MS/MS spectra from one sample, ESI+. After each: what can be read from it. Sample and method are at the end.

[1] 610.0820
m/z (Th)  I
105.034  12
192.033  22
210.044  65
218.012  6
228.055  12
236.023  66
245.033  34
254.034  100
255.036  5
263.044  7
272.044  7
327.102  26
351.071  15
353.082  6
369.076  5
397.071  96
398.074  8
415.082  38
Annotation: Unassigned. RT = 1.2 min

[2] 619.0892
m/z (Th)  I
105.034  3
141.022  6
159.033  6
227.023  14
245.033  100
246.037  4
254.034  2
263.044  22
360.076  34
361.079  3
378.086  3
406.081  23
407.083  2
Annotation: Unknown. RT = 1.2 min

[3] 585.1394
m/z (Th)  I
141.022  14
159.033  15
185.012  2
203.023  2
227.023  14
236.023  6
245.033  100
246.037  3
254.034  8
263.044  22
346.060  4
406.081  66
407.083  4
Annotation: No annotation. RT = 1.2 min

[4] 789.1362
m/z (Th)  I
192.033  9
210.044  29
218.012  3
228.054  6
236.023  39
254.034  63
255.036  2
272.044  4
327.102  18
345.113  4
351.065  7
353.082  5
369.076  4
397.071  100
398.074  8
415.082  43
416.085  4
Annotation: No confident match or formula. RT = 1.2 min

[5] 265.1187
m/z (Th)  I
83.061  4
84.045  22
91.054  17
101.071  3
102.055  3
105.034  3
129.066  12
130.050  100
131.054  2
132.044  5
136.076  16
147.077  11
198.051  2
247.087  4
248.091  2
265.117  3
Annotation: C13H16N2O4, seen as [M+H]+. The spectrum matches Phenylacetylglutamine, NC(=O)CCC(NC(=O)Cc1ccccc1)C(=O)O (MSI level 2). RT = 1.3 min.
Peaks: 265.117 = C13H17N2O4+ precursor; 248.091 = C13H14NO4+; 147.077 = C5H11N2O3+; 136.076 = C8H10NO+; 130.050 = C5H8NO3+; 129.066 = C5H9N2O2+; 102.055 = C4H8NO2+; 101.071 = C4H9N2O+; 91.054 = C7H7+ benzyl/tropylium; 84.045 = C4H6NO+; 83.061 = C4H7N2+

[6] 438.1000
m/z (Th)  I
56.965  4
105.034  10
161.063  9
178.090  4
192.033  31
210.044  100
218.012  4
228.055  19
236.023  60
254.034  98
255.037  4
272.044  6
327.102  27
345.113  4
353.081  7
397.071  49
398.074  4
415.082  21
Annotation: Unknown. RT = 1.3 min

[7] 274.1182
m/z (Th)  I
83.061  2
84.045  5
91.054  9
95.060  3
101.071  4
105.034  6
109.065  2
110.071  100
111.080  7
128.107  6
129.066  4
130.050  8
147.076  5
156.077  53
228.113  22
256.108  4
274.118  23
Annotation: Level 2: C14H15N3O3 | [M+H]+ | O=C(Cc1ccccc1)NC(Cc1cnc[nH]1)C(=O)O. RT = 1.3 min.
Peaks: 274.118 = C14H16N3O3+ precursor; 256.108 = C14H14N3O2+; 228.113 = C13H14N3O+; 156.077 = C6H10N3O2+; 110.071 = C5H8N3+ histidine immonium; 95.060 = C5H7N2+; 91.054 = C7H7+ benzyl/tropylium; 83.061 = C4H7N2+

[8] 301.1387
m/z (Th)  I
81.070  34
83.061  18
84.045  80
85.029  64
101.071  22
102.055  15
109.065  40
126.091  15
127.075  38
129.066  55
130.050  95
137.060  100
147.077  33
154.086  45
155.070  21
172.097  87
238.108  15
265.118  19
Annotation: Likely formula C13H20N2O6 ([M+H]+, ion C13H21N2O6+). Class: Carboxylic acids and derivatives. Confidence 0.94. RT = 1.3 min.
Peaks: 265.118 = C13H17N2O4+; 238.108 = C12H16NO4+; 172.097 = C8H14NO3+; 155.070 = C8H11O3+; 154.086 = C8H12NO2+; 147.077 = C5H11N2O3+; 137.060 = C8H9O2+; 130.050 = C5H8NO3+; 129.066 = C5H9N2O2+; 127.075 = C7H11O2+; 126.091 = C7H12NO+; 109.065 = C7H9O+; 102.055 = C4H8NO2+; 101.071 = C4H9N2O+; 85.029 = C4H5O2+; 84.045 = C4H6NO+; 83.061 = C4H7N2+; 81.070 = C6H9+

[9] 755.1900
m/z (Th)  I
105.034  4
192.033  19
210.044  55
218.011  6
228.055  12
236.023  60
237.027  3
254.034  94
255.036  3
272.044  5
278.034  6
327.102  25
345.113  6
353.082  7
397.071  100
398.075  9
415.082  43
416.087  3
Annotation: Unassigned. RT = 1.3 min

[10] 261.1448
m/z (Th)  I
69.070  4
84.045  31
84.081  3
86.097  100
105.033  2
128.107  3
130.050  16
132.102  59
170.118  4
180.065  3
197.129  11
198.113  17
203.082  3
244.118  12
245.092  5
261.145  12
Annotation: gamma-Glutamylleucine, C11H20N2O5, [M+H]+, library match (level 2). SMILES CC(C)CC(NC(=O)CCC(N)C(=O)O)C(=O)O A positional isomer or stereoisomer could give the same spectrum. Class: Organic acids and derivatives > Carboxylic acids and derivatives. RT = 1.3 min.
Peaks: 261.145 = C11H21N2O5+ precursor; 244.118 = C11H18NO5+; 198.113 = C10H16NO3+; 170.118 = C9H16NO2+; 132.102 = C6H14NO2+; 130.050 = C5H8NO3+; 86.097 = C5H12N+; 84.045 = C4H6NO+

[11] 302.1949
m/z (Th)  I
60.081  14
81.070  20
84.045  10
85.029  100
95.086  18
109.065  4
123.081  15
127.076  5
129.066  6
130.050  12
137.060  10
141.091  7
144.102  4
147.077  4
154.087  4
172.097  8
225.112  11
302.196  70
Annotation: Fragments are those of a acylcarnitine. Mass fits CAR 8:1;O, C15H27NO5, as [M+H]+. RT = 1.3 min.
Peaks: 302.196 = C15H28NO5+ precursor; 225.112 = C12H17O4+; 172.097 = C8H14NO3+; 154.087 = C8H12NO2+; 144.102 = C7H14NO2+; 141.091 = C8H13O2+; 137.060 = C8H9O2+; 130.050 = C5H8NO3+; 127.076 = C7H11O2+; 123.081 = C8H11O+; 109.065 = C7H9O+; 95.086 = C7H11+; 85.029 = C4H5O2+; 84.045 = C4H6NO+; 81.070 = C6H9+; 60.081 = C3H10N+

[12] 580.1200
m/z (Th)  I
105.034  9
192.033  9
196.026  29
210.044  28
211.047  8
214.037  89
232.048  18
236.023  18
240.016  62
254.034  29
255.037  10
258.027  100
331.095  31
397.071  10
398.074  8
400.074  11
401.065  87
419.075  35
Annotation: No annotation. RT = 1.3 min

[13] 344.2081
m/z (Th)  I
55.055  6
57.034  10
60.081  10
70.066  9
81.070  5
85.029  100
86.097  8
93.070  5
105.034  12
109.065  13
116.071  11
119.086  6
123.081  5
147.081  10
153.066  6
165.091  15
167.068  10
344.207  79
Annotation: [M+H]+ of CAR 10:2;O2, C17H29NO6 (rule-based lipid annotation). RT = 1.3 min.
Peaks: 344.207 = C17H30NO6+ precursor; 165.091 = C10H13O2+; 147.081 = C10H11O+; 123.081 = C8H11O+; 119.086 = C9H11+; 116.071 = C5H10NO2+; 109.065 = C7H9O+; 105.034 = C7H5O+; 93.070 = C7H9+; 86.097 = C5H12N+; 85.029 = C4H5O2+; 81.070 = C6H9+; 70.066 = C4H8N+; 60.081 = C3H10N+; 57.034 = C3H5O+; 55.055 = C4H7+

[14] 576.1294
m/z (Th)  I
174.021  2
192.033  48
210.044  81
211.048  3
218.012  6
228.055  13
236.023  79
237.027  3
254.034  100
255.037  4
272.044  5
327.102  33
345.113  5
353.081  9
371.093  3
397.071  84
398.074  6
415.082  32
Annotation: Unknown. RT = 1.3 min

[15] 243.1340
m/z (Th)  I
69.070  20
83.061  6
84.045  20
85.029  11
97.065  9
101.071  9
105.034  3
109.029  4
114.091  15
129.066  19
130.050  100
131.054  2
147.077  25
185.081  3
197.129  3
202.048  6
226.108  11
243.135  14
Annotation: Likely formula C11H18N2O4 ([M+H]+, ion C11H19N2O4+). Class: Carboxylic acids and derivatives. Confidence 0.74. RT = 1.4 min.
Peaks: 243.135 = C11H19N2O4+ precursor; 226.108 = C11H16NO4+; 147.077 = C5H11N2O3+; 130.050 = C5H8NO3+; 129.066 = C5H9N2O2+; 114.091 = C6H12NO+; 109.029 = C6H5O2+; 101.071 = C4H9N2O+; 97.065 = C6H9O+; 85.029 = C4H5O2+; 84.045 = C4H6NO+; 83.061 = C4H7N2+; 69.070 = C5H9+

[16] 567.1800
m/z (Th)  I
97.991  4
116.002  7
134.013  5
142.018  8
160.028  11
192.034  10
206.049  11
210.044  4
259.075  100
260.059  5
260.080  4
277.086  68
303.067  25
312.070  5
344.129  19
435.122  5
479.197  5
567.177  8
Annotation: Unassigned. RT = 1.4 min

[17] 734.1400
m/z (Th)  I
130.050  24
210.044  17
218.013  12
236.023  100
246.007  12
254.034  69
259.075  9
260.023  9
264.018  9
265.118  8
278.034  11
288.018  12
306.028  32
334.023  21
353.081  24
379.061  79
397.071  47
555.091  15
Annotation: No annotation. RT = 1.4 min

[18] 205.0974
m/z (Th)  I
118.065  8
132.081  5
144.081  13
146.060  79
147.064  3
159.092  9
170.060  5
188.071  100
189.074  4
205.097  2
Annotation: C11H12N2O2, seen as [M+H]+. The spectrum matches Tryptophan, NC(Cc1c[nH]c2ccccc12)C(=O)O (MSI level 2). Ambiguous: O=C(O)CNCc1c[nH]c2ccccc12 fits too. RT = 1.4 min.
Peaks: 205.097 = C11H13N2O2+ precursor; 188.071 = C11H10NO2+; 170.060 = C11H8NO+; 159.092 = C10H11N2+; 146.060 = C9H8NO+; 144.081 = C10H10N+; 132.081 = C9H10N+; 118.065 = C8H8N+

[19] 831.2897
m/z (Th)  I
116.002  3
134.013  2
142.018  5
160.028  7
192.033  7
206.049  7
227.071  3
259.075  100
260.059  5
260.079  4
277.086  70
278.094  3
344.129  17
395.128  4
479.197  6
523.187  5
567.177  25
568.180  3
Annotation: Not annotated. RT = 1.4 min

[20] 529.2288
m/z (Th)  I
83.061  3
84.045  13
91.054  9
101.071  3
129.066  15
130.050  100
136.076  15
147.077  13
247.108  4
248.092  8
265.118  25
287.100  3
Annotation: Ion formula C26H33N4O8+; adduct and structure open. Class: Carboxylic acids and derivatives. Confidence 1.00. RT = 1.4 min.
Ranked candidates for C13H16N2O4 [2M+H]+: Phenylacetylglutamine, NC(=O)CCC(NC(=O)Cc1ccccc1)C(=O)O (30%); not listed (70%)
Peaks: 265.118 = C13H17N2O4+; 248.092 = C13H14NO4+; 247.108 = C13H15N2O3+; 147.077 = C5H11N2O3+; 136.076 = C8H10NO+; 130.050 = C5H8NO3+; 129.066 = C5H9N2O2+; 91.054 = C7H7+; 84.045 = C4H6NO+

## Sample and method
Organism or sample type: Homo sapiens
Acquired on: Q Exactive
Extract: methanol
Method: C18 positive ESI, Q Exactive
Material: urine
Clinical group: healthy
Project: Amerindians UrbanizationGradient
Repository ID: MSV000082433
